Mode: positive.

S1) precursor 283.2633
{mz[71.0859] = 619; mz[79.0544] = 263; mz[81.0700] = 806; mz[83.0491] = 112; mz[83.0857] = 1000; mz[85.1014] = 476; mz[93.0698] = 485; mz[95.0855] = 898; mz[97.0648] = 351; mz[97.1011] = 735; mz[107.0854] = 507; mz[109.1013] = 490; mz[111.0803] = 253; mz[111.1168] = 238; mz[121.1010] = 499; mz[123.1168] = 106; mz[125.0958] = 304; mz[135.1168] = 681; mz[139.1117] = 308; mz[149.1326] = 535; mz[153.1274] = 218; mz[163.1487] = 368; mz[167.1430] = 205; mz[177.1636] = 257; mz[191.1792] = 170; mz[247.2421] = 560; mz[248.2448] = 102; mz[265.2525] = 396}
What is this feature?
Tentative: FA 18:1 (C18H34O2, [M+H]+). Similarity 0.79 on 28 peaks. It comes off at 697 s.
Peak assignments: m/z 71.0859 C5H11+; m/z 79.0544 C6H7+; m/z 81.0700 C6H9+; m/z 83.0857 C6H11+; m/z 85.1014 C6H13+; m/z 93.0698 C7H9+; m/z 95.0855 C7H11+; m/z 97.0648 C6H9O+; m/z 97.1011 C7H13+; m/z 107.0854 C8H11+; m/z 109.1013 C8H13+; m/z 111.0803 C7H11O+; m/z 111.1168 C8H15+; m/z 121.1010 C9H13+; m/z 123.1168 C9H15+; m/z 125.0958 C8H13O+; m/z 135.1168 C10H15+; m/z 139.1117 C9H15O+; m/z 149.1326 C11H17+; m/z 167.1430 C11H19O+; m/z 247.2421 C18H31+ (2 H2O lost); m/z 265.2525 C18H33O+ (H2O lost)

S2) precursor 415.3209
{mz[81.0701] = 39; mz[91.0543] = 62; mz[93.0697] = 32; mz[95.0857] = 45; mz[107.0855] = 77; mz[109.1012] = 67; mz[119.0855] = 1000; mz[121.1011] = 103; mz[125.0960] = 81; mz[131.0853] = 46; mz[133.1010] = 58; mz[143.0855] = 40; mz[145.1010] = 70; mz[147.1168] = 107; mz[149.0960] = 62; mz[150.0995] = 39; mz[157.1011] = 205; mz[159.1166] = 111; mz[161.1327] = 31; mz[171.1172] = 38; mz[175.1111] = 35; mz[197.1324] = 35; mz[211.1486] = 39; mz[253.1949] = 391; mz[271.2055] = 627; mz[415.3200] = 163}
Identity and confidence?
Ion C27H43O3+, likely [M+H]+ of C27H42O3; structure open. It comes off at 707 s.
Structure candidates for C27H42O3 [M+H]+, most likely first: Smilagenone, CC1CCC2(OC1)OC1CC3C4CCC5CC(=O)CCC5(C)C4CCC3(C)C1C2C, p=14%; CC1CCC2(OC1)OC1C(=O)C3C4CCC5CCCCC5(C)C4CCC3(C)C1C2C, p=6%; CC1CCC2(OC1)OC1CC3C4CC(O)C5CC=CCC5(C)C4CCC3(C)C1C2C, p=4%; CC1CCC2(OC1)OC1CC3C4CCC5CCCCC5(C)C4C(=O)CC3(C)C1C2C, p=4%; not listed, p=72%
Peak assignments: m/z 91.0543 C7H7+; m/z 95.0857 C7H11+; m/z 107.0855 C8H11+; m/z 109.1012 C8H13+; m/z 119.0855 C9H11+; m/z 121.1011 C9H13+; m/z 125.0960 C8H13O+; m/z 131.0853 C10H11+; m/z 133.1010 C10H13+; m/z 145.1010 C11H13+; m/z 147.1168 C11H15+; m/z 149.0960 C10H13O+; m/z 157.1011 C12H13+; m/z 159.1166 C12H15+; m/z 253.1949 C19H25+; m/z 271.2055 C19H27O+; m/z 415.3200 C27H43O3+ (precursor)

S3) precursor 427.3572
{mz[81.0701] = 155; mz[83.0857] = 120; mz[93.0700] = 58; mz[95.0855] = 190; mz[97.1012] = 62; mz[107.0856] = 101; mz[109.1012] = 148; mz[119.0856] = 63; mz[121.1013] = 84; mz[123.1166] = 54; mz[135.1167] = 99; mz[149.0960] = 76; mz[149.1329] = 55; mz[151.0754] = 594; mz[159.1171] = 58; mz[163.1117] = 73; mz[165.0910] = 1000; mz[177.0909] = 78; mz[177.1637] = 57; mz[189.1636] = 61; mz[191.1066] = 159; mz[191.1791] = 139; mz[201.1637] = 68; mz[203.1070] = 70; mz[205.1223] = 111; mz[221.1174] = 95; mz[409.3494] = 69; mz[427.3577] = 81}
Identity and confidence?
Ion formula C29H47O2+; adduct and structure open. It comes off at 698 s.
Peak assignments: m/z 81.0701 C6H9+; m/z 83.0857 C6H11+; m/z 93.0700 C7H9+; m/z 95.0855 C7H11+; m/z 97.1012 C7H13+; m/z 107.0856 C8H11+; m/z 109.1012 C8H13+; m/z 119.0856 C9H11+; m/z 121.1013 C9H13+; m/z 123.1166 C9H15+; m/z 135.1167 C10H15+; m/z 149.0960 C10H13O+; m/z 149.1329 C11H17+; m/z 151.0754 C9H11O2+; m/z 159.1171 C12H15+; m/z 163.1117 C11H15O+; m/z 165.0910 C10H13O2+; m/z 177.0909 C11H13O2+; m/z 177.1637 C13H21+; m/z 189.1636 C14H21+; m/z 191.1066 C12H15O2+; m/z 191.1791 C14H23+; m/z 201.1637 C15H21+; m/z 203.1070 C13H15O2+; m/z 205.1223 C13H17O2+; m/z 427.3577 C29H47O2+ (precursor)

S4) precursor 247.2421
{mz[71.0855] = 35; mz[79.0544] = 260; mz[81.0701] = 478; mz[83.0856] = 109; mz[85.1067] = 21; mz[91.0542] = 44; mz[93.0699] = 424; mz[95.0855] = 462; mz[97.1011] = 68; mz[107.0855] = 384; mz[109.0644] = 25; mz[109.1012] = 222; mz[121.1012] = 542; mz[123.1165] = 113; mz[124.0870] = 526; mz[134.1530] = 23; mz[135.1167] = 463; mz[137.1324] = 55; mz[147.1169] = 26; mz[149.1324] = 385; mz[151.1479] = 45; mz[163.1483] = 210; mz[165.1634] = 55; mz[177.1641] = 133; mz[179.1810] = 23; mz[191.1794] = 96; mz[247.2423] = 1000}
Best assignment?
Ion formula C18H31+; adduct and structure open. It comes off at 713 s.
Peak assignments: m/z 71.0855 C5H11+; m/z 79.0544 C6H7+; m/z 81.0701 C6H9+; m/z 83.0856 C6H11+; m/z 91.0542 C7H7+; m/z 93.0699 C7H9+; m/z 95.0855 C7H11+; m/z 97.1011 C7H13+; m/z 107.0855 C8H11+; m/z 109.1012 C8H13+; m/z 121.1012 C9H13+; m/z 123.1165 C9H15+; m/z 135.1167 C10H15+; m/z 137.1324 C10H17+; m/z 147.1169 C11H15+; m/z 149.1324 C11H17+ (C7H14 lost); m/z 151.1479 C11H19+ (C7H12 lost); m/z 163.1483 C12H19+ (C6H12 lost); m/z 165.1634 C12H21+ (C6H10 lost); m/z 177.1641 C13H21+ (C5H10 lost); m/z 191.1794 C14H23+ (C4H8 lost); m/z 247.2423 C18H31+ (precursor)

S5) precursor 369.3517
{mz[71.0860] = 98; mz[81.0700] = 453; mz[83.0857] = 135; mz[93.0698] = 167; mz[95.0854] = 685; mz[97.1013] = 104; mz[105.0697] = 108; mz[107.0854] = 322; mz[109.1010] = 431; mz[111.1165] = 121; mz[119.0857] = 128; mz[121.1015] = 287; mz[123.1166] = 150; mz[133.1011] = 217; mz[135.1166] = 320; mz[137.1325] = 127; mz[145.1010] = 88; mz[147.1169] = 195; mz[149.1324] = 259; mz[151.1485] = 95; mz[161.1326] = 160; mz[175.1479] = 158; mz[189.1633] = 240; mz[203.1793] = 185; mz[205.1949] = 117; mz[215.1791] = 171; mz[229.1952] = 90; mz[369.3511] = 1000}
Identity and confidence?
Ion formula C27H45+; adduct and structure open. It comes off at 723 s.
Peak assignments: m/z 71.0860 C5H11+; m/z 81.0700 C6H9+; m/z 83.0857 C6H11+; m/z 93.0698 C7H9+; m/z 95.0854 C7H11+; m/z 97.1013 C7H13+; m/z 105.0697 C8H9+; m/z 107.0854 C8H11+; m/z 109.1010 C8H13+; m/z 111.1165 C8H15+; m/z 119.0857 C9H11+; m/z 121.1015 C9H13+; m/z 123.1166 C9H15+; m/z 133.1011 C10H13+; m/z 135.1166 C10H15+; m/z 137.1325 C10H17+; m/z 145.1010 C11H13+; m/z 147.1169 C11H15+; m/z 149.1324 C11H17+; m/z 151.1485 C11H19+; m/z 161.1326 C12H17+; m/z 175.1479 C13H19+; m/z 189.1633 C14H21+; m/z 203.1793 C15H23+; m/z 205.1949 C15H25+; m/z 215.1791 C16H23+; m/z 229.1952 C17H25+; m/z 369.3511 C27H45+ (precursor)

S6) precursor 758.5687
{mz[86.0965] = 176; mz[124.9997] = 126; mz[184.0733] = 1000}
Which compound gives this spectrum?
Lipid: PC 34:2 (C42H80NO8P, [M+H]+). It comes off at 723 s.
Peak assignments: m/z 86.0965 C5H12N+; m/z 124.9997 C2H6O4P+; m/z 184.0733 C5H15NO4P+

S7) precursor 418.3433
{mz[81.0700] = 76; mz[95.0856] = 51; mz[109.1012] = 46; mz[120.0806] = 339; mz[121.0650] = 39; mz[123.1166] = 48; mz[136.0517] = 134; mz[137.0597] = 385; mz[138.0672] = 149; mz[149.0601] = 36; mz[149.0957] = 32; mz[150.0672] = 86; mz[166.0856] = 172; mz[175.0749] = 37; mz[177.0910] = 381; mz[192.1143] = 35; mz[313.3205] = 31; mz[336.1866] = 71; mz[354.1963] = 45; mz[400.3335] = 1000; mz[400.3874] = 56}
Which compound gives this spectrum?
Ion C25H44N3O2+; neutral C25H43N3O2, RDBE 6; structure open. It comes off at 704 s.
Peak assignments: m/z 81.0700 C6H9+; m/z 95.0856 C7H11+; m/z 109.1012 C8H13+; m/z 120.0806 C8H10N+; m/z 123.1166 C9H15+; m/z 136.0517 C8H8O2+•; m/z 137.0597 C8H9O2+; m/z 138.0672 C8H10O2+•; m/z 166.0856 C9H12NO2+; m/z 177.0910 C11H13O2+; m/z 400.3335 C25H42N3O+ (H2O lost)

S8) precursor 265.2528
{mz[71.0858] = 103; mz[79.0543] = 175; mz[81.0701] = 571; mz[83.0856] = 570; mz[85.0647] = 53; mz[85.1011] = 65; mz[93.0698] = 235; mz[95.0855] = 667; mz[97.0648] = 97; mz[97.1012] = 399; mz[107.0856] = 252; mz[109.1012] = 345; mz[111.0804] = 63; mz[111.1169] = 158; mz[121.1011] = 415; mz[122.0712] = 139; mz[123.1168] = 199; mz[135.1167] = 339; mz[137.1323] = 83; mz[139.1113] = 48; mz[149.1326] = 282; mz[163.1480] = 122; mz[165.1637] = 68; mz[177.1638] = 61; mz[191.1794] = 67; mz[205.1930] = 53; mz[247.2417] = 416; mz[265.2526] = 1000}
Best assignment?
Ion formula C18H33O+; adduct and structure open. It comes off at 697 s.
Peak assignments: m/z 71.0858 C5H11+; m/z 79.0543 C6H7+; m/z 81.0701 C6H9+; m/z 83.0856 C6H11+; m/z 85.0647 C5H9O+; m/z 85.1011 C6H13+; m/z 93.0698 C7H9+; m/z 95.0855 C7H11+; m/z 97.0648 C6H9O+; m/z 97.1012 C7H13+; m/z 107.0856 C8H11+; m/z 109.1012 C8H13+; m/z 111.0804 C7H11O+; m/z 111.1169 C8H15+; m/z 121.1011 C9H13+; m/z 123.1168 C9H15+; m/z 135.1167 C10H15+; m/z 137.1323 C10H17+; m/z 139.1113 C9H15O+; m/z 149.1326 C11H17+; m/z 163.1480 C12H19+; m/z 165.1637 C12H21+; m/z 177.1638 C13H21+ (C5H12O lost); m/z 191.1794 C14H23+ (C4H10O lost); m/z 247.2417 C18H31+ (H2O lost); m/z 265.2526 C18H33O+ (precursor)

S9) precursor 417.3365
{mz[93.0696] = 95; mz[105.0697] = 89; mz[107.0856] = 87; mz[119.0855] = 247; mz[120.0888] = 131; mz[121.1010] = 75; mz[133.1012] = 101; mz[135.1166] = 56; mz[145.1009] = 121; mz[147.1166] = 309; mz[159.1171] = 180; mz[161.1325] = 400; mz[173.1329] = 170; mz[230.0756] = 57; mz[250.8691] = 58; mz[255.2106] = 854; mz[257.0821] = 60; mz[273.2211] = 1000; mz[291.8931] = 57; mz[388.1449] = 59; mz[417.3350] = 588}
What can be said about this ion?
Formula C27H44O3, ion [M+H]+. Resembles Tigogenin (CC1CCC2(OC1)OC1CC3C4CCC5CC(O)CCC5(C)C4CCC3(C)C1C2C) but not peak for peak; possibly an isomer. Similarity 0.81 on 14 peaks. It comes off at 726 s.
Peak assignments: m/z 93.0696 C7H9+; m/z 105.0697 C8H9+; m/z 107.0856 C8H11+; m/z 119.0855 C9H11+; m/z 121.1010 C9H13+; m/z 133.1012 C10H13+; m/z 135.1166 C10H15+; m/z 145.1009 C11H13+; m/z 147.1166 C11H15+; m/z 159.1171 C12H15+; m/z 161.1325 C12H17+; m/z 173.1329 C13H17+; m/z 255.2106 C19H27+; m/z 273.2211 C19H29O+; m/z 417.3350 C27H45O3+ (precursor)

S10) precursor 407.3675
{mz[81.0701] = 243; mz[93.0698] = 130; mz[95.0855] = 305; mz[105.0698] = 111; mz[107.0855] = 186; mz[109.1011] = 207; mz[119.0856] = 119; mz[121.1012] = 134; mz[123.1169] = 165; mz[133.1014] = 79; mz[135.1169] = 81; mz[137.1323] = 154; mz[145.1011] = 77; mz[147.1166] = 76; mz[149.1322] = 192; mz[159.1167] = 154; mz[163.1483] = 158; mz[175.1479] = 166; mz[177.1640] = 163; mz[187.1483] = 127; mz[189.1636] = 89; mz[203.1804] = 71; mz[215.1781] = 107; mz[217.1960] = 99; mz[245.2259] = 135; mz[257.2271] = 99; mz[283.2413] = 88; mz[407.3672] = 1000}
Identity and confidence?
Ion formula C30H47+; adduct and structure open. It comes off at 695 s.
Peak assignments: m/z 81.0701 C6H9+; m/z 93.0698 C7H9+; m/z 95.0855 C7H11+; m/z 105.0698 C8H9+; m/z 107.0855 C8H11+; m/z 109.1011 C8H13+; m/z 119.0856 C9H11+; m/z 121.1012 C9H13+; m/z 123.1169 C9H15+; m/z 133.1014 C10H13+; m/z 135.1169 C10H15+; m/z 137.1323 C10H17+; m/z 145.1011 C11H13+; m/z 147.1166 C11H15+; m/z 149.1322 C11H17+; m/z 159.1167 C12H15+; m/z 163.1483 C12H19+; m/z 175.1479 C13H19+; m/z 177.1640 C13H21+; m/z 187.1483 C14H19+; m/z 189.1636 C14H21+; m/z 245.2259 C18H29+; m/z 257.2271 C19H29+; m/z 283.2413 C21H31+; m/z 407.3672 C30H47+ (precursor)

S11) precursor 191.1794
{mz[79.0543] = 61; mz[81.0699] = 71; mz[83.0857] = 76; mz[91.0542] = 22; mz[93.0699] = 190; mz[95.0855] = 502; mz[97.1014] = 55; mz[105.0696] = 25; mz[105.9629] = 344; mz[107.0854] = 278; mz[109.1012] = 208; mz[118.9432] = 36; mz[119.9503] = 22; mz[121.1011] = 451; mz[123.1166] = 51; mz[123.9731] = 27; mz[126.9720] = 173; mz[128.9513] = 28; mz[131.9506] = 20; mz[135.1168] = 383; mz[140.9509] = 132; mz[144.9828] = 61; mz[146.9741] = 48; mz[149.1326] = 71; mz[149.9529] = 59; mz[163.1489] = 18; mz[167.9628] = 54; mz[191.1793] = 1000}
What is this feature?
Ion formula C14H23+; adduct and structure open. It comes off at 695 s.
Peak assignments: m/z 79.0543 C6H7+; m/z 81.0699 C6H9+; m/z 83.0857 C6H11+; m/z 91.0542 C7H7+; m/z 93.0699 C7H9+ (C7H14 lost); m/z 95.0855 C7H11+ (C7H12 lost); m/z 97.1014 C7H13+ (C7H10 lost); m/z 105.0696 C8H9+ (C6H14 lost); m/z 107.0854 C8H11+ (C6H12 lost); m/z 109.1012 C8H13+ (C6H10 lost); m/z 121.1011 C9H13+ (C5H10 lost); m/z 123.1166 C9H15+ (C5H8 lost); m/z 135.1168 C10H15+ (C4H8 lost); m/z 149.1326 C11H17+ (C3H6 lost); m/z 191.1793 C14H23+ (precursor)

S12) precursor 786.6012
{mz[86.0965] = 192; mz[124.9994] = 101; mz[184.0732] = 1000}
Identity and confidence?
[M+H]+ of PC 36:2, C44H84NO8P (rule-based lipid annotation). It comes off at 727 s.
Peak assignments: m/z 86.0965 C5H12N+; m/z 124.9994 C2H6O4P+; m/z 184.0732 C5H15NO4P+

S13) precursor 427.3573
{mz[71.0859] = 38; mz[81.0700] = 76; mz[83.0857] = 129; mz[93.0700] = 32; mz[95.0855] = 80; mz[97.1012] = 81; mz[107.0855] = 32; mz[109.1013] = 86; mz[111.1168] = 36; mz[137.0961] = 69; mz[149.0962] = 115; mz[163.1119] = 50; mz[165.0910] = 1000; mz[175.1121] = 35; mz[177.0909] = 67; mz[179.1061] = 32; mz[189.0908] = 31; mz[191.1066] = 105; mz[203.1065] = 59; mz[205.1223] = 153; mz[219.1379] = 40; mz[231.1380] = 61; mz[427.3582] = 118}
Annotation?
Ion formula C29H47O2+; adduct and structure open. It comes off at 714 s.
Peak assignments: m/z 81.0700 C6H9+; m/z 83.0857 C6H11+; m/z 95.0855 C7H11+; m/z 97.1012 C7H13+; m/z 109.1013 C8H13+; m/z 137.0961 C9H13O+; m/z 149.0962 C10H13O+; m/z 163.1119 C11H15O+; m/z 165.0910 C10H13O2+; m/z 177.0909 C11H13O2+; m/z 191.1066 C12H15O2+; m/z 203.1065 C13H15O2+; m/z 205.1223 C13H17O2+; m/z 231.1380 C15H19O2+; m/z 427.3582 C29H47O2+ (precursor)

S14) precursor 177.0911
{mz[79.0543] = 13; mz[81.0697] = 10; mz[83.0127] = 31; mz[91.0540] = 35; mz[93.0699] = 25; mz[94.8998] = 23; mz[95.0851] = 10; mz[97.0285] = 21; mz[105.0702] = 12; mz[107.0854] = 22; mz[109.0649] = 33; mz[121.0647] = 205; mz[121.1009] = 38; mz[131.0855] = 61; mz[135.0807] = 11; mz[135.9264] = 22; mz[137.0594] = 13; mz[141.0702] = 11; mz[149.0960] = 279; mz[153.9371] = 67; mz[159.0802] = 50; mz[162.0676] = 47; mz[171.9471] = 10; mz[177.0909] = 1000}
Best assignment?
Ion formula C11H13O2+; adduct and structure open. It comes off at 719 s.
Peak assignments: m/z 79.0543 C6H7+ (C5H6O2 lost); m/z 83.0127 C4H3O2+ (C7H10 lost); m/z 91.0540 C7H7+ (C4H6O2 lost); m/z 93.0699 C7H9+ (C4H4O2 lost); m/z 97.0285 C5H5O2+ (C6H8 lost); m/z 105.0702 C8H9+ (C3H4O2 lost); m/z 107.0854 C8H11+ (C3H2O2 lost); m/z 109.0649 C7H9O+ (C4H4O lost); m/z 121.0647 C8H9O+ (C3H4O lost); m/z 121.1009 C9H13+ (C2O2 lost); m/z 131.0855 C10H11+ (CH2O2 lost); m/z 135.0807 C9H11O+ (C2H2O lost); m/z 137.0594 C8H9O2+ (C3H4 lost); m/z 149.0960 C10H13O+ (CO lost); m/z 159.0802 C11H11O+ (H2O lost); m/z 162.0676 C10H10O2+•; m/z 177.0909 C11H13O2+ (precursor)

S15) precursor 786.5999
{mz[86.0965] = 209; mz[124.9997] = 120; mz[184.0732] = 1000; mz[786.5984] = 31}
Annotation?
phosphatidylcholine; PC 36:2; C44H84NO8P; [M+H]+. Sum composition; the individual chains are not resolved. It comes off at 718 s.
Peak assignments: m/z 86.0965 C5H12N+; m/z 124.9997 C2H6O4P+; m/z 184.0732 C5H15NO4P+; m/z 786.5984 C44H85NO8P+ (precursor)

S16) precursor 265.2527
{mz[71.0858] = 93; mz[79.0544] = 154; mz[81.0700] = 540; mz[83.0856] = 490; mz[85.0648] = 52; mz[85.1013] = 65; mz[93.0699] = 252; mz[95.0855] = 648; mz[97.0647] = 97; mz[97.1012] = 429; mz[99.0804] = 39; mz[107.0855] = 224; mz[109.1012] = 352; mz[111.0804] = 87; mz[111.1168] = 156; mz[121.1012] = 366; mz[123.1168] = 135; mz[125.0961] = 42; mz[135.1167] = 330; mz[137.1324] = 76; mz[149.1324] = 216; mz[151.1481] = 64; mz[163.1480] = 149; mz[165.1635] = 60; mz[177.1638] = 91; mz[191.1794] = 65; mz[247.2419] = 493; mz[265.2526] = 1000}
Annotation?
Ion formula C18H33O+; adduct and structure open. It comes off at 711 s.
Peak assignments: m/z 71.0858 C5H11+; m/z 79.0544 C6H7+; m/z 81.0700 C6H9+; m/z 83.0856 C6H11+; m/z 85.0648 C5H9O+; m/z 85.1013 C6H13+; m/z 93.0699 C7H9+; m/z 95.0855 C7H11+; m/z 97.0647 C6H9O+; m/z 97.1012 C7H13+; m/z 99.0804 C6H11O+; m/z 107.0855 C8H11+; m/z 109.1012 C8H13+; m/z 111.0804 C7H11O+; m/z 111.1168 C8H15+; m/z 121.1012 C9H13+; m/z 123.1168 C9H15+; m/z 125.0961 C8H13O+; m/z 135.1167 C10H15+; m/z 137.1324 C10H17+; m/z 149.1324 C11H17+; m/z 151.1481 C11H19+; m/z 163.1480 C12H19+; m/z 165.1635 C12H21+; m/z 177.1638 C13H21+ (C5H12O lost); m/z 191.1794 C14H23+ (C4H10O lost); m/z 247.2419 C18H31+ (H2O lost); m/z 265.2526 C18H33O+ (precursor)

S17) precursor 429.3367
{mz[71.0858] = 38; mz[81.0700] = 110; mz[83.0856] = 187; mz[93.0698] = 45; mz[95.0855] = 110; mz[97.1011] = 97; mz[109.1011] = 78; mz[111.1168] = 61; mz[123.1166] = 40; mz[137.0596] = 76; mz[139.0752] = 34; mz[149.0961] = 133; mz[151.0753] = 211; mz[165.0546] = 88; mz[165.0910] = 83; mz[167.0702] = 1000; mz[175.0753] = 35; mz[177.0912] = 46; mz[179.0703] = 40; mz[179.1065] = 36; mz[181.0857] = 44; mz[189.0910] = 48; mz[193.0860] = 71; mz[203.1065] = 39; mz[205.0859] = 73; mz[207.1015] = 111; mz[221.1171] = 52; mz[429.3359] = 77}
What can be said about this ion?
Ion formula C28H45O3+; adduct and structure open. It comes off at 717 s.
Peak assignments: m/z 81.0700 C6H9+; m/z 83.0856 C6H11+; m/z 93.0698 C7H9+; m/z 95.0855 C7H11+; m/z 97.1011 C7H13+; m/z 109.1011 C8H13+; m/z 111.1168 C8H15+; m/z 137.0596 C8H9O2+; m/z 149.0961 C10H13O+; m/z 151.0753 C9H11O2+; m/z 165.0546 C9H9O3+; m/z 165.0910 C10H13O2+; m/z 167.0702 C9H11O3+; m/z 177.0912 C11H13O2+; m/z 179.0703 C10H11O3+; m/z 181.0857 C10H13O3+; m/z 189.0910 C12H13O2+; m/z 193.0860 C11H13O3+; m/z 205.0859 C12H13O3+; m/z 207.1015 C12H15O3+; m/z 221.1171 C13H17O3+; m/z 429.3359 C28H45O3+ (precursor)

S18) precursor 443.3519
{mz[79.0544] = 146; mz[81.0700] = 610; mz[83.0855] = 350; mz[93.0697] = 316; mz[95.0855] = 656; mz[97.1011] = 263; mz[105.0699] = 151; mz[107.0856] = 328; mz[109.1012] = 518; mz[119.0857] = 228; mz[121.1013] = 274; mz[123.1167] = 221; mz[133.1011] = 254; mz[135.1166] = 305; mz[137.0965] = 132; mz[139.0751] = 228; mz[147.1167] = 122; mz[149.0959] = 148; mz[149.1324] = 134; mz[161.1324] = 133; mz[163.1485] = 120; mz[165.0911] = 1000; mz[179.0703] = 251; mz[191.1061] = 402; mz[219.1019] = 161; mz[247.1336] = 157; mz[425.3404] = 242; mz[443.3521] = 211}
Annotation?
Ion formula C29H47O3+; adduct and structure open. It comes off at 723 s.
Peak assignments: m/z 79.0544 C6H7+; m/z 81.0700 C6H9+; m/z 83.0855 C6H11+; m/z 93.0697 C7H9+; m/z 95.0855 C7H11+; m/z 97.1011 C7H13+; m/z 105.0699 C8H9+; m/z 107.0856 C8H11+; m/z 109.1012 C8H13+; m/z 119.0857 C9H11+; m/z 121.1013 C9H13+; m/z 123.1167 C9H15+; m/z 133.1011 C10H13+; m/z 135.1166 C10H15+; m/z 137.0965 C9H13O+; m/z 139.0751 C8H11O2+; m/z 147.1167 C11H15+; m/z 149.0959 C10H13O+; m/z 149.1324 C11H17+; m/z 161.1324 C12H17+; m/z 163.1485 C12H19+; m/z 165.0911 C10H13O2+; m/z 179.0703 C10H11O3+; m/z 191.1061 C12H15O2+; m/z 219.1019 C13H15O3+; m/z 247.1336 C15H19O3+; m/z 425.3404 C29H45O2+ (H2O lost); m/z 443.3521 C29H47O3+ (precursor)

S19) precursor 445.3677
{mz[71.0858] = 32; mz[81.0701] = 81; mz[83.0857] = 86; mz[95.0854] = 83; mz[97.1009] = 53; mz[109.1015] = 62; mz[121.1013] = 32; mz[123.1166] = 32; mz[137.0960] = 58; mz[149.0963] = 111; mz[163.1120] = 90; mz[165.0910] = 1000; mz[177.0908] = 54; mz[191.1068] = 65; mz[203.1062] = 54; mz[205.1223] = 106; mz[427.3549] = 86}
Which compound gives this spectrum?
Ion formula C29H49O3+; adduct and structure open. It comes off at 701 s.
Peak assignments: m/z 81.0701 C6H9+; m/z 83.0857 C6H11+; m/z 95.0854 C7H11+; m/z 97.1009 C7H13+; m/z 109.1015 C8H13+; m/z 137.0960 C9H13O+; m/z 149.0963 C10H13O+; m/z 163.1120 C11H15O+; m/z 165.0910 C10H13O2+; m/z 177.0908 C11H13O2+; m/z 191.1068 C12H15O2+; m/z 203.1062 C13H15O2+; m/z 205.1223 C13H17O2+

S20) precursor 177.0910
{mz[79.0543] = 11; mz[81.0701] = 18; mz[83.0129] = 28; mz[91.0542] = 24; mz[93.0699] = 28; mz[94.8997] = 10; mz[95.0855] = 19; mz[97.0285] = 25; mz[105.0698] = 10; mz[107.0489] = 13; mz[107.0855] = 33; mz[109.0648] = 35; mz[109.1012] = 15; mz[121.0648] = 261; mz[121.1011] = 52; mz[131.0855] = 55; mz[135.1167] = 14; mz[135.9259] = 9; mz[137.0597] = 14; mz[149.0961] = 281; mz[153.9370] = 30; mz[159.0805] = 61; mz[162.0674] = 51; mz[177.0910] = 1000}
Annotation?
Ion formula C11H13O2+; adduct and structure open. It comes off at 699 s.
Peak assignments: m/z 79.0543 C6H7+ (C5H6O2 lost); m/z 81.0701 C6H9+ (C5H4O2 lost); m/z 83.0129 C4H3O2+ (C7H10 lost); m/z 91.0542 C7H7+ (C4H6O2 lost); m/z 93.0699 C7H9+ (C4H4O2 lost); m/z 95.0855 C7H11+ (C4H2O2 lost); m/z 97.0285 C5H5O2+ (C6H8 lost); m/z 107.0489 C7H7O+ (C4H6O lost); m/z 107.0855 C8H11+ (C3H2O2 lost); m/z 109.0648 C7H9O+ (C4H4O lost); m/z 121.0648 C8H9O+ (C3H4O lost); m/z 121.1011 C9H13+ (C2O2 lost); m/z 131.0855 C10H11+ (CH2O2 lost); m/z 137.0597 C8H9O2+ (C3H4 lost); m/z 149.0961 C10H13O+ (CO lost); m/z 159.0805 C11H11O+ (H2O lost); m/z 162.0674 C10H10O2+•; m/z 177.0910 C11H13O2+ (precursor)

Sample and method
The study covers: Homo sapiens, Solanum lycopersicum
MS platform: Q Exactive
Sample metadata: material: mixture of extracts; group: mixture percent fecal 1_fecal 2_tomato_serum: 0_75_0_25; method: C18-polar chromatography, positive mode, Q Exactive; extract: 70/30 methanol/water, SPE
Study: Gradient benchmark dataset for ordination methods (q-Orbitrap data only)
Tags: non-targeted LC-MS/MS, metabolomics, Benchmarking dataset, Gradient benchmarking dataset
Accession: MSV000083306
